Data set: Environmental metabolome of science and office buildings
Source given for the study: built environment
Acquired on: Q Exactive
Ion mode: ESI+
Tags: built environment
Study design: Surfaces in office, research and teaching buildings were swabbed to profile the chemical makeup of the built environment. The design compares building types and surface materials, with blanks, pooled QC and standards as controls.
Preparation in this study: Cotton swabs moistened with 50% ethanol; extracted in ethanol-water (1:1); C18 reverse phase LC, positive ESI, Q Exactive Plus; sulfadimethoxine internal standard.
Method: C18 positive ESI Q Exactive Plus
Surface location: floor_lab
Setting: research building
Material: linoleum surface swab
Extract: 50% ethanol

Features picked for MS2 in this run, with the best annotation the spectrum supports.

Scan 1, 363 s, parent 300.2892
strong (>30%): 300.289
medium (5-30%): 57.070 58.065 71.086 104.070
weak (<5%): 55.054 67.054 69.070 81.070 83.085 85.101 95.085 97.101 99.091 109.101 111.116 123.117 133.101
Composition C18H38NO2+; not identified further.
Annotated peaks: 55.054 = C4H7+; 57.070 = C4H9+; 58.065 = C3H8N+; 67.054 = C5H7+; 69.070 = C5H9+; 71.086 = C5H11+; 81.070 = C6H9+; 83.085 = C6H11+; 85.101 = C6H13+; 95.085 = C7H11+; 97.101 = C7H13+; 104.070 = C4H10NO2+; 109.101 = C8H13+; 111.116 = C8H15+; 123.117 = C9H15+; 133.101 = C10H13+; 300.289 = C18H38NO2+ (precursor)

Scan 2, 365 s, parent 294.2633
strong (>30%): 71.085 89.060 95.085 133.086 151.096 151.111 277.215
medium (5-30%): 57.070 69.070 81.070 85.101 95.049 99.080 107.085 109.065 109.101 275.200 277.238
Likely formula C15H32O4 ([M+NH4]+, ion C15H36NO4+).
Candidates for C15H32O4 [M+NH4]+, with the chance of each: 0.44 2-[2-(2-nonoxyethoxy)ethoxy]ethanol, CCCCCCCCCOCCOCCOCCO; 0.03 2-[2-[2-(6-methyloctoxy)ethoxy]ethoxy]ethanol, CCC(C)CCCCCOCCOCCOCCO; 0.53 other
Annotated peaks: 57.070 = C4H9+; 69.070 = C5H9+; 71.085 = C5H11+; 81.070 = C6H9+; 85.101 = C6H13+; 95.049 = C6H7O+; 95.085 = C7H11+; 99.080 = C6H11O+; 107.085 = C8H11+; 109.065 = C7H9O+; 109.101 = C8H13+; 151.096 = C6H15O4+; 151.111 = C10H15O+

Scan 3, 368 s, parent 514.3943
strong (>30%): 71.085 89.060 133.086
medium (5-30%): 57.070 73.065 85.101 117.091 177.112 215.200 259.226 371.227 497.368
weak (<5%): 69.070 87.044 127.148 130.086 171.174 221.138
Likely formula C25H52O9 ([M+NH4]+, ion C25H56NO9+). Class: Organooxygen compounds.
Candidates for C25H52O9 [M+NH4]+, with the chance of each: 0.46 CCCCCCCCCOCCOCCOCCOCCOCCOCCOCCOCCO; 0.03 CC(C)CCCCCCOCCOCCOCCOCCOCCOCCOCCOCCO (in silico); 0.51 other
Annotated peaks: 57.070 = C4H9+; 71.085 = C5H11+; 73.065 = C4H9O+; 85.101 = C6H13+; 87.044 = C4H7O2+; 89.060 = C4H9O2+; 117.091 = C6H13O2+; 127.148 = C9H19+; 133.086 = C6H13O3+; 177.112 = C8H17O4+; 215.200 = C13H27O2+; 259.226 = C15H31O3+; 371.227 = C16H35O9+; 497.368 = C25H53O9+ (loss of NH3)

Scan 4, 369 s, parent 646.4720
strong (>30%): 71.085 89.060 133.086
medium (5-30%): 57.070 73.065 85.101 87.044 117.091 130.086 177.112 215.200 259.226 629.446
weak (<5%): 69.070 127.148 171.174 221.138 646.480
Composition C31H68NO12+; not identified further. Class: Organooxygen compounds.
Annotated peaks: 57.070 = C4H9+; 71.085 = C5H11+; 73.065 = C4H9O+; 85.101 = C6H13+; 87.044 = C4H7O2+; 89.060 = C4H9O2+; 117.091 = C6H13O2+; 133.086 = C6H13O3+; 177.112 = C8H17O4+; 215.200 = C13H27O2+; 259.226 = C15H31O3+; 629.446 = C31H65O12+ (loss of NH3); 646.480 = C31H68NO12+ (precursor)

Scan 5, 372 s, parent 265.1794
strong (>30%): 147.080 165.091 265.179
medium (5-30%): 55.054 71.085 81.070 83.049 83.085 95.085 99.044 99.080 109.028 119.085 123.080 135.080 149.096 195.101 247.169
Composition C16H25O3+; not identified further.
Annotated peaks: 55.054 = C4H7+; 71.085 = C5H11+; 81.070 = C6H9+; 83.049 = C5H7O+; 83.085 = C6H11+; 95.085 = C7H11+; 99.044 = C5H7O2+; 99.080 = C6H11O+; 109.028 = C6H5O2+; 119.085 = C9H11+; 123.080 = C8H11O+; 135.080 = C9H11O+; 147.080 = C10H11O+; 149.096 = C10H13O+; 165.091 = C10H13O2+; 195.101 = C11H15O3+ (loss of C5H10); 247.169 = C16H23O2+ (loss of H2O); 265.179 = C16H25O3+ (precursor)

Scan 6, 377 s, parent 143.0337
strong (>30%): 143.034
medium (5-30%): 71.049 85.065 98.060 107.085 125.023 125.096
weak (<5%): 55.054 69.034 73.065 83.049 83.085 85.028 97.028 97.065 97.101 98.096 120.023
Likely formula C6H6O4 ([M+H]+, ion C6H7O4+).
Annotated peaks: 55.054 = C4H7+ (loss of C2O4); 69.034 = C4H5O+ (loss of C2H2O3); 71.049 = C4H7O+ (loss of C2O3); 85.028 = C4H5O2+ (loss of C2H2O2); 97.028 = C5H5O2+ (loss of CH2O2); 125.023 = C6H5O3+ (loss of H2O); 143.034 = C6H7O4+ (precursor)

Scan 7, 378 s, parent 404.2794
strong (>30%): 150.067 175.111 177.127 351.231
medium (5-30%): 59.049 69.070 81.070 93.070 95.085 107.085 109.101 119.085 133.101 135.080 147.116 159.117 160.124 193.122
Composition C24H38NO4+; not identified further.
Annotated peaks: 59.049 = C3H7O+; 69.070 = C5H9+; 81.070 = C6H9+; 93.070 = C7H9+; 95.085 = C7H11+; 107.085 = C8H11+; 109.101 = C8H13+; 119.085 = C9H11+; 133.101 = C10H13+; 135.080 = C9H11O+; 147.116 = C11H15+; 150.067 = C9H10O2+•; 159.117 = C12H15+; 160.124 = C12H16+•; 175.111 = C12H15O+; 177.127 = C12H17O+; 193.122 = C12H17O2+; 351.231 = C24H31O2+ (loss of 2 H2O + NH3)

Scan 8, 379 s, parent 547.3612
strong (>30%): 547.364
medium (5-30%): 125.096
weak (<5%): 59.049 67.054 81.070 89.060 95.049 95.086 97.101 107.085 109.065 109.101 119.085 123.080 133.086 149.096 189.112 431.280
Level 4: C32H51O7+.
Annotated peaks: 59.049 = C3H7O+; 67.054 = C5H7+; 81.070 = C6H9+; 95.049 = C6H7O+; 95.086 = C7H11+; 97.101 = C7H13+; 107.085 = C8H11+; 109.065 = C7H9O+; 109.101 = C8H13+; 119.085 = C9H11+; 123.080 = C8H11O+; 125.096 = C8H13O+; 149.096 = C10H13O+; 189.112 = C9H17O4+; 431.280 = C26H39O5+; 547.364 = C32H51O7+ (precursor)

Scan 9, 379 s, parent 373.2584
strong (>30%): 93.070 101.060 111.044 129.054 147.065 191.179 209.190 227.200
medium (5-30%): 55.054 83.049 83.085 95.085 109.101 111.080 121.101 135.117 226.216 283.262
Likely formula C20H36O6 ([M+H]+, ion C20H37O6+).
Annotated peaks: 55.054 = C4H7+; 83.049 = C5H7O+; 83.085 = C6H11+; 93.070 = C7H9+; 95.085 = C7H11+; 101.060 = C5H9O2+; 109.101 = C8H13+; 111.044 = C6H7O2+; 111.080 = C7H11O+; 121.101 = C9H13+; 129.054 = C6H9O3+; 135.117 = C10H15+; 147.065 = C6H11O4+; 191.179 = C14H23+; 209.190 = C14H25O+; 227.200 = C14H27O2+; 283.262 = C18H35O2+ (loss of C2H2O4)

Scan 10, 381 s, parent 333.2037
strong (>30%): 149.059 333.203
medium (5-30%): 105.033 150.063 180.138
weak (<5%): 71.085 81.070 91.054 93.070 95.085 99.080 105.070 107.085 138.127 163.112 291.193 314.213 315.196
Composition C18H30NaO4+; not identified further. Another ion of the same compound would help confirm this.
Annotated peaks: 71.085 = C5H11+; 81.070 = C6H9+; 91.054 = C7H7+; 93.070 = C7H9+; 95.085 = C7H11+; 105.033 = C7H5O+; 105.070 = C8H9+; 149.059 = C9H9O2+; 163.112 = C11H15O+; 291.193 = C16H28NaO3+ (loss of C2H2O); 333.203 = C18H30NaO4+ (precursor)

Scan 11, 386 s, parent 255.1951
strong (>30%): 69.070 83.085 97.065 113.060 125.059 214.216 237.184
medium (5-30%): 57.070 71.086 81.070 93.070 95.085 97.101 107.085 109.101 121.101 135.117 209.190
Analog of FA 14:1; mass difference +27.9949, +CO. (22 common, 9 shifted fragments) Formula C15H26O3, [M+H]+. The scaffold is a hypothesis.
Annotated peaks: 57.070 = C4H9+; 69.070 = C5H9+; 71.086 = C5H11+; 81.070 = C6H9+; 83.085 = C6H11+; 93.070 = C7H9+; 95.085 = C7H11+; 97.065 = C6H9O+; 97.101 = C7H13+; 107.085 = C8H11+; 109.101 = C8H13+; 113.060 = C6H9O2+; 121.101 = C9H13+; 125.059 = C7H9O2+; 135.117 = C10H15+; 209.190 = C14H25O+ (loss of CH2O2); 237.184 = C15H25O2+ (loss of H2O)

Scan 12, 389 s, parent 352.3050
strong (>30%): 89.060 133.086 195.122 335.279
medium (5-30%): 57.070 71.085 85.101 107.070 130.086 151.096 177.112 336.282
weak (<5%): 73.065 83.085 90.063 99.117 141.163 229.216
Likely formula C18H38O5 ([M+NH4]+, ion C18H42NO5+).
Candidates for C18H38O5 [M+NH4]+, with the chance of each: 0.37 2-[2-[2-(2-decoxyethoxy)ethoxy]ethoxy]ethanol, CCCCCCCCCCOCCOCCOCCOCCO; 0.05 2-[2-[2-[2-(8-methylnonoxy)ethoxy]ethoxy]ethoxy]ethanol, CC(C)CCCCCCCOCCOCCOCCOCCO; 0.58 other
Annotated peaks: 57.070 = C4H9+; 71.085 = C5H11+; 85.101 = C6H13+; 107.070 = C4H11O3+; 151.096 = C6H15O4+; 195.122 = C8H19O5+; 335.279 = C18H39O5+ (loss of NH3)
